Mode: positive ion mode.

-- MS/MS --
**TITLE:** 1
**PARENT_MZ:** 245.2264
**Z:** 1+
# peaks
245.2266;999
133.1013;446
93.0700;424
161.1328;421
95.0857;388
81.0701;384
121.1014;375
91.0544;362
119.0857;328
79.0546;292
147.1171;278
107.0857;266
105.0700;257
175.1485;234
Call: Composition C18H29+; not identified further. (p = 1.00). Eluted at 13.4 min.

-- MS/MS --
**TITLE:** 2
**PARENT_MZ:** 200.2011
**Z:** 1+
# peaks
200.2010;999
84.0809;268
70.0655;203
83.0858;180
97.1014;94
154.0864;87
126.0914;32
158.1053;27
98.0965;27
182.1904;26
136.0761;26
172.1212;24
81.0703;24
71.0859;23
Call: Fragments: 84.0809 C5H10N+, 70.0655 C4H8N+. C12H26NO+; most likely C12H25NO as [M+H]+. No structure assigned. (p = 0.70). Eluted at 13.5 min.

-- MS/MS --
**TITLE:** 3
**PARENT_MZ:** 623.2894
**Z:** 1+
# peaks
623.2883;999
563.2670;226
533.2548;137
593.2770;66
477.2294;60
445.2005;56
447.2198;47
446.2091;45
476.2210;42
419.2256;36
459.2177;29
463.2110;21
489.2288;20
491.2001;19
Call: Fragments: 593.2770 C35H37N4O5+, 563.2670 C34H35N4O4+, 533.2548 C33H33N4O3+, 463.2110 C28H31O6+, 446.2091 C26H28N3O4+, 445.2005 C28H29O5+. C36H39N4O6+; most likely C36H38N4O6 as [M+H]+. No structure assigned. Class: Tetrapyrroles and derivatives. (p = 0.92). Eluted at 13.5 min.

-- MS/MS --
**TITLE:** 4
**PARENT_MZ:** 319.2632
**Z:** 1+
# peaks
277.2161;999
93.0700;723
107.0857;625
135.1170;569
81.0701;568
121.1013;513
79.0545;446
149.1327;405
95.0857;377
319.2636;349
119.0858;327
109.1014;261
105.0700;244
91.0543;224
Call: Fragments: 277.2161 C18H29O2+, 135.1170 C10H15+, 107.0857 C8H11+, 93.0700 C7H9+. Composition C21H35O2+; not identified further. (p = 0.98). Eluted at 13.5 min.

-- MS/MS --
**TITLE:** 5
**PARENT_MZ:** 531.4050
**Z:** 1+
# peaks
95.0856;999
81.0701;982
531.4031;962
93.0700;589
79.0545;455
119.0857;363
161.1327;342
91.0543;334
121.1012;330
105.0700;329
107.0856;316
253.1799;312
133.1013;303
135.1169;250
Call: Composition C33H55O5+; not identified further. (p = 0.99). Eluted at 13.5 min.

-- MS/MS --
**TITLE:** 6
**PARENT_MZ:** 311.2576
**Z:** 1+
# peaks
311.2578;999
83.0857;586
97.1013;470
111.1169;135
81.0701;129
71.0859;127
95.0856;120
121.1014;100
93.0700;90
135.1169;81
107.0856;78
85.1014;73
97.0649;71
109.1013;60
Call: Composition C19H35O3+; not identified further. Class: Glycerolipids. (p = 1.00). Eluted at 13.6 min.

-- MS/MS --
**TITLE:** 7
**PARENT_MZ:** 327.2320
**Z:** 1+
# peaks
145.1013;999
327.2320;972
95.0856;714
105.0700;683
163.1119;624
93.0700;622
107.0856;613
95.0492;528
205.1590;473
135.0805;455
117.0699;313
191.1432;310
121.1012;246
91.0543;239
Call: C22H31O2+; most likely C22H30O2 as [M+H]+. No structure assigned. (p = 0.76). Eluted at 13.6 min.

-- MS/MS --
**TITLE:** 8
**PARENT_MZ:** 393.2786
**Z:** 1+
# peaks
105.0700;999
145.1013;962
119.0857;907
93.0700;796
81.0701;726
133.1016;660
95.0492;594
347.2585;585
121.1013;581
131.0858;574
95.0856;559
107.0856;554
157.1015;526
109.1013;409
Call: Fragments: 145.1013 C11H13+, 105.0700 C8H9+. C27H37O2+; most likely C27H36O2 as [M+H]+. No structure assigned. Class: Prenol lipids. (p = 0.74). Eluted at 13.6 min.
Chance of each structure for C27H36O2 [M+H]+: 3-hydroxy-10'-apo-alpha-carotenal, CC(C=CC=O)=CC=CC=C(C)C=CC=C(C)C=CC1C(C)=CC(O)CC1(C)C (0.37); other (0.63)

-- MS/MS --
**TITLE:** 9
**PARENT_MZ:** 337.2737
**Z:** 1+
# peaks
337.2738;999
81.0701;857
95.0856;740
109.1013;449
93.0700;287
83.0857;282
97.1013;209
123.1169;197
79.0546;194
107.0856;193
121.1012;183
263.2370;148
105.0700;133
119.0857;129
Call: Composition C21H37O3+; not identified further. (p = 1.00). Eluted at 13.6 min.

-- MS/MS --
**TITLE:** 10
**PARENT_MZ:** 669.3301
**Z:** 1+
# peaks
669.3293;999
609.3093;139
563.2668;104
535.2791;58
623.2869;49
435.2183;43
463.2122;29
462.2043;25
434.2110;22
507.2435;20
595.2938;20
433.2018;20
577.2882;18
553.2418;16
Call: Fragments: 623.2869 C34H36FN8O3+, 609.3093 C34H38FN8O2+, 535.2791 C27H35N8O4+. Ion C36H42FN8O4+; neutral C36H41FN8O4, RDBE 20; structure open. Eluted at 13.7 min.

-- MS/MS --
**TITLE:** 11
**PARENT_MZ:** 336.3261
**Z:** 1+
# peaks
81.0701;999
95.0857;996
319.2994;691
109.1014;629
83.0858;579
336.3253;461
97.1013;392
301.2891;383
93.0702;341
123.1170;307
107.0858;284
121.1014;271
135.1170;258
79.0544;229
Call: C22H42NO+; most likely C22H41NO as [M+H]+. No structure assigned. (p = 0.95). Eluted at 13.8 min.

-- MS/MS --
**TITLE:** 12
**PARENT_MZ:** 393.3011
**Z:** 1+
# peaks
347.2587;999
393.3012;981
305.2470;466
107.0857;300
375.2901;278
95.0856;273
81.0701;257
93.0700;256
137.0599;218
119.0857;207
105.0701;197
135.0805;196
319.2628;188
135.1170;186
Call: Best ion formula, uncertain: C24H41O4+. (p = 0.86). Eluted at 13.8 min.

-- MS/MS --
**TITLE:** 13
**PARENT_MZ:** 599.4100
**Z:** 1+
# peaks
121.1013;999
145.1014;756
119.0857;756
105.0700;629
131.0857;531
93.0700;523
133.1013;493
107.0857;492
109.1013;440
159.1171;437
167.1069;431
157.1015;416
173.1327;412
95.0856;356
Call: Fragments: 145.1014 C11H13+, 131.0857 C10H11+, 121.1013 C9H13+, 119.0857 C9H11+, 105.0700 C8H9+, 93.0700 C7H9+. Composition C40H55O4+; not identified further. Class: Prenol lipids. (p = 0.94). Eluted at 13.8 min.

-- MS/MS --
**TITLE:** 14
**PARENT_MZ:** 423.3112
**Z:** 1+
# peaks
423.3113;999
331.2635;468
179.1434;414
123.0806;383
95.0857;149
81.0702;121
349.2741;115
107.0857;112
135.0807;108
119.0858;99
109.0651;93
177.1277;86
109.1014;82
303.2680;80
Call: Composition C25H43O5+; not identified further. (p = 0.97). Eluted at 13.9 min.

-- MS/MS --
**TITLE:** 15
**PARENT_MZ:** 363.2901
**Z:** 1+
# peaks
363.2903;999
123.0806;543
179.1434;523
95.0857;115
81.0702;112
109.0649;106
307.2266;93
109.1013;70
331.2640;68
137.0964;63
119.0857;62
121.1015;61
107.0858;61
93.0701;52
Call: Fragments: 179.1434 C12H19O+, 123.0806 C8H11O+. C23H39O3+; most likely C23H38O3 as [M+H]+. No structure assigned. Class: Fatty Acyls. (p = 0.90). Eluted at 13.9 min.
Chance of each structure for C23H38O3 [M+H]+: methyl 11-(3,4-dimethyl-5-pentylfuran-2-yl)undec-10-enoate, CCCCCc1oc(C=CCCCCCCCCC(=O)OC)c(C)c1C (0.56); other (0.44)

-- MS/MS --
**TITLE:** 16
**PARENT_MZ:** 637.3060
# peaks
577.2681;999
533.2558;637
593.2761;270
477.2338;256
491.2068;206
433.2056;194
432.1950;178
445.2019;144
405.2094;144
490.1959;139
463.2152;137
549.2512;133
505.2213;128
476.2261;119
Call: No confident match or formula. Eluted at 14.0 min.

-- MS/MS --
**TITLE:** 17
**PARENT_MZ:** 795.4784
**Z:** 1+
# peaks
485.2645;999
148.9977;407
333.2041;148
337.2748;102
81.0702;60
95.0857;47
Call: Unassigned. Eluted at 14.1 min.

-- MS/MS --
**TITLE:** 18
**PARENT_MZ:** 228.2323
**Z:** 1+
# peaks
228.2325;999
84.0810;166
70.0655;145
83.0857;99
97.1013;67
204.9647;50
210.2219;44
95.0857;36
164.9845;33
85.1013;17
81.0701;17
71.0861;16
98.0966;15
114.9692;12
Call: C14H30NO+; most likely C14H29NO as [M+H]+. No structure assigned. (p = 0.96). Eluted at 14.1 min.
Chance of each structure for C14H29NO [M+H]+: N-tetradecylidenehydroxylamine, CCCCCCCCCCCCCC=NO (0.15); other (0.85)

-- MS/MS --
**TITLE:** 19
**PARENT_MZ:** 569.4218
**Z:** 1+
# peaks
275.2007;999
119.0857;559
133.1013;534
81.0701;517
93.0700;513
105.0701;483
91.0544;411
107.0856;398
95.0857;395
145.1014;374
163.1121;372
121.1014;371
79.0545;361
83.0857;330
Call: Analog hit: alisol A 24-acetate | CC(=O)OC(C(O)CC(C)C1=C2CC(O)C3C4(C)CCC(=O)C(C)(C)C4CCC3(C)C2(C)CC1)C(C)(C)O | [M+H-H2O]+ | delta +54.0470 | +C4H6. Ion formula C36H57O5+. The formula is firmer than the structure. Eluted at 14.1 min.

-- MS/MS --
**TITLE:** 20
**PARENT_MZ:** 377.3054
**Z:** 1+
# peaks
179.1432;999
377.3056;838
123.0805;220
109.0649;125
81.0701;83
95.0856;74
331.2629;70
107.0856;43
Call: Composition C24H41O3+; not identified further. Class: Fatty Acyls. (p = 0.99). Eluted at 14.2 min.

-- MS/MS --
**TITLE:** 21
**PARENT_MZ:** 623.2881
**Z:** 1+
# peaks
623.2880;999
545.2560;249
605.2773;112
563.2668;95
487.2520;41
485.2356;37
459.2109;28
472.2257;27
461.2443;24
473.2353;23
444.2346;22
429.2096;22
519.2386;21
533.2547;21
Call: C36H39N4O6+; most likely C36H38N4O6 as [M+H]+. No structure assigned. Class: Tetrapyrroles and derivatives. (p = 0.93). Eluted at 14.2 min.
Chance of each structure for C36H38N4O6 [M+H]+: C=Cc1c(C)c2cc3nc(cc4nc(cc5[nH]c(cc1[nH]2)c(C)c5CCC(=O)O)C(CCC(=O)O)=C4C)C(C)=C3C(C)OC(C)=O (0.10); C=Cc1c(C)c2cc3nc(cc4nc(cc5[nH]c(cc1[nH]2)c(C)c5C(C)OC(C)=O)C(C)=C4CCC(=O)O)C(CCC(=O)O)=C3C (0.05); other (0.85)

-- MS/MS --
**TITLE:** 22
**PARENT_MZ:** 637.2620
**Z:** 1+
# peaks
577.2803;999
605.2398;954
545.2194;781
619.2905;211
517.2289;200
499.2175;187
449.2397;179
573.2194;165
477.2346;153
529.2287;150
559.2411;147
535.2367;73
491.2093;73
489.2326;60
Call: Not annotated. Eluted at 14.2 min.

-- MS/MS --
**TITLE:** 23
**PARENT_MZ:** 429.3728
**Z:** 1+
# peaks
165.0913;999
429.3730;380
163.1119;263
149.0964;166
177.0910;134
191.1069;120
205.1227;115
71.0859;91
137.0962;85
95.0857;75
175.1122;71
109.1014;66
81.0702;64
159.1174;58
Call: Peaks explained: 165.0913 C10H13O2+, 163.1119 C11H15O+. Composition C29H49O2+; not identified further. Class: Prenol lipids. (p = 0.98). Eluted at 14.3 min.

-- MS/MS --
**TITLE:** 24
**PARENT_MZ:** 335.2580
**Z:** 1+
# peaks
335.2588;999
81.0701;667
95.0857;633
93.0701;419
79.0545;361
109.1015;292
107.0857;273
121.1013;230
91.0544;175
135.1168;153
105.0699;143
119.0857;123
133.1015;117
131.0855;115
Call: Composition C21H35O3+; not identified further. Possibly formed in the source. (p = 1.00). Eluted at 14.3 min.

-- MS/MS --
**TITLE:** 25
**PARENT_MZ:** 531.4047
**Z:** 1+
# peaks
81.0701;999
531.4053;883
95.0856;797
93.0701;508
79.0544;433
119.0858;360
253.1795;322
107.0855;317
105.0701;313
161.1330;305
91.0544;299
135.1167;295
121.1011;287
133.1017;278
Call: Fragments: 95.0856 C7H11+, 93.0701 C7H9+, 81.0701 C6H9+. Composition C33H55O5+; not identified further. (p = 0.99). Eluted at 14.3 min.

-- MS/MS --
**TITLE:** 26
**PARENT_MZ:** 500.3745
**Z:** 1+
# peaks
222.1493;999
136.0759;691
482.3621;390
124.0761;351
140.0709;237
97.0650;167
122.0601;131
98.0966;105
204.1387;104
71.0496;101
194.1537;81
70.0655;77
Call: Composition C31H50NO4+; not identified further. (p = 0.92). Eluted at 14.5 min.

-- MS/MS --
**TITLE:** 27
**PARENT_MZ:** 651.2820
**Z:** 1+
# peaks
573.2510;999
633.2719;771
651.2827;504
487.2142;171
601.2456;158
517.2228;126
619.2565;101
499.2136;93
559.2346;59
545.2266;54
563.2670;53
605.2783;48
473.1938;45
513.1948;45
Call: C37H39N4O7+; most likely C37H38N4O7 as [M+H]+. No structure assigned. Class: Tetrapyrroles and derivatives. (p = 0.96). Eluted at 14.5 min.

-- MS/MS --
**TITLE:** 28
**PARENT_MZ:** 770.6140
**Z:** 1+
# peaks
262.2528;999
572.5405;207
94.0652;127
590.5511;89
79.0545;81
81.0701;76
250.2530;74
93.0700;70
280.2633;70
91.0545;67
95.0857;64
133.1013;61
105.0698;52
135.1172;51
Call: Lipid HexCer 38:2;O3 (C44H83NO9, [M+H]+); chains and positions are not fixed. (p = 0.93). Eluted at 14.8 min.

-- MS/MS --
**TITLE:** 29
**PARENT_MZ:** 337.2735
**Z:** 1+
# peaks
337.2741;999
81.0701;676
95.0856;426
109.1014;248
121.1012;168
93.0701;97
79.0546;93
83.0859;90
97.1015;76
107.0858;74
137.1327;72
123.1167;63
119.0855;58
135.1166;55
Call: Composition C21H37O3+; not identified further. (p = 1.00). Eluted at 14.8 min.

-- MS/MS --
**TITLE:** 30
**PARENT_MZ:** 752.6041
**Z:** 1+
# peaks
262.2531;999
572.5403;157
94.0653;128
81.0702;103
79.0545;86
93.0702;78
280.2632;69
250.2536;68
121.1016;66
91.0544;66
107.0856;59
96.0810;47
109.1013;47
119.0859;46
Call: Fragment formulas: 572.5403 C38H70NO2+, 262.2531 C18H32N+, 94.0653 C6H8N+. Best ion formula, uncertain: C44H82NO8+. Class: Sphingolipids. (p = 0.81). Eluted at 14.8 min.

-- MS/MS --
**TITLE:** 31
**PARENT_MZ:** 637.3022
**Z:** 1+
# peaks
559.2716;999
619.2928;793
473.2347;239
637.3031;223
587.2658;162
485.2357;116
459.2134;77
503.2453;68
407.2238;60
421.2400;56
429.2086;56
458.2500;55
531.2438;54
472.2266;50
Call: C37H41N4O6+; most likely C37H40N4O6 as [M+H]+. No structure assigned. Class: Tetrapyrroles and derivatives. (p = 0.96). Eluted at 14.9 min.

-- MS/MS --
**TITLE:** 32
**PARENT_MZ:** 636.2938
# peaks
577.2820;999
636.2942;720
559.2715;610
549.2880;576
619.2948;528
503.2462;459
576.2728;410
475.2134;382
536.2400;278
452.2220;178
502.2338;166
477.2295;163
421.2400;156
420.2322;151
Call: Unknown. Eluted at 15.0 min.

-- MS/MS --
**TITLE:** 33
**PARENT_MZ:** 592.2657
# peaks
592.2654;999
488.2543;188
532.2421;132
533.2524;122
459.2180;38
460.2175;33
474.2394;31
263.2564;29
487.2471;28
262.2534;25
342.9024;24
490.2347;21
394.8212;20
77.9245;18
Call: Not annotated. Eluted at 15.0 min.

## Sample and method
Study organism: Solanum lycopersicum
Acquired on: Q Exactive
This injection: material: soil; method: Scherzo column, positive ESI, Q Exactive; extract: methanol-water (1:1)
Project: Tomato Endophyte Positive Mode
Tags: Tomato, Endophyte
